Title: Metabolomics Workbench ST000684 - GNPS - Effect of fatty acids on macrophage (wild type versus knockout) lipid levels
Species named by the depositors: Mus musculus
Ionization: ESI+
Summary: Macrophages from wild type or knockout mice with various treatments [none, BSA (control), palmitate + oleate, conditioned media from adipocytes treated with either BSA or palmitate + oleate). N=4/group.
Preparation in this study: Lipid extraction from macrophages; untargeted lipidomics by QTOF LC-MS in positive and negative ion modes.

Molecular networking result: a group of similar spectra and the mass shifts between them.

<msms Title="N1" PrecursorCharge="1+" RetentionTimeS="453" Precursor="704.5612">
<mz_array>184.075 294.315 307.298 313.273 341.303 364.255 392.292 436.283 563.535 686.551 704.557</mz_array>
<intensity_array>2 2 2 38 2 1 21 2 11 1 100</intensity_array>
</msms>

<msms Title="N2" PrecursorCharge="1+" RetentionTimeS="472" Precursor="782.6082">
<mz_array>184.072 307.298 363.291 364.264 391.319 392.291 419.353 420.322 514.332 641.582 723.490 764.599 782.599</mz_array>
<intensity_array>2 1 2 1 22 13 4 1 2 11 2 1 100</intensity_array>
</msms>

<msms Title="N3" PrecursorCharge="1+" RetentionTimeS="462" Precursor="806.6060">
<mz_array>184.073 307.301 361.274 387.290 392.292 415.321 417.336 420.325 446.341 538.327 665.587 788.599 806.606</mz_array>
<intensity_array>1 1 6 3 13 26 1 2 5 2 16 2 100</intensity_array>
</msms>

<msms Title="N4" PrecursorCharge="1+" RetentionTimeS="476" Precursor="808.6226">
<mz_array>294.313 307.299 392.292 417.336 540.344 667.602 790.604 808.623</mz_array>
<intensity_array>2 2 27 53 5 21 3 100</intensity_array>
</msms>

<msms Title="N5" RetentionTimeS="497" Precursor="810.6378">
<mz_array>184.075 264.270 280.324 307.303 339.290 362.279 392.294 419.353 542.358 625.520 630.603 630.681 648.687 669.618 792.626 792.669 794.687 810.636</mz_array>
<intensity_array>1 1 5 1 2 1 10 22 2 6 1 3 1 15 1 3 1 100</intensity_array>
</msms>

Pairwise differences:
N1 to N4: +104.061, +C8H8
N2 to N4: +26.014, +C2H2
N3 to N4: +2.017, +H2
N2 to N5: +28.030, +C2H4

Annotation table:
N4: Likely formula C47H86NO7P ([M+H]+, ion C47H87NO7P+). Likely class: Glycerophospholipids.
N1: Fragments: 392.292 C20H43NO4P+, 313.273 C19H37O3+. Likely formula C39H78NO7P ([M+H]+, ion C39H79NO7P+). Likely class: Glycerophospholipids. Estimated probability 1.00.
N2: Fragment formulas: 641.582 C43H77O3+, 419.353 C27H47O3+, 392.291 C20H43NO4P+. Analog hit: PE O-40:2 | [M+H]+ | delta -4.0313 | -H4. Likely C45H84NO7P, observed as [M+H]+. Treat the relationship as a lead only.
N3: Likely formula C47H84NO7P ([M+H]+, ion C47H85NO7P+). Likely class: Glycerophospholipids.
N5: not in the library; C47H88NO7P as [M+H]+, related to N2 by +C2H4.
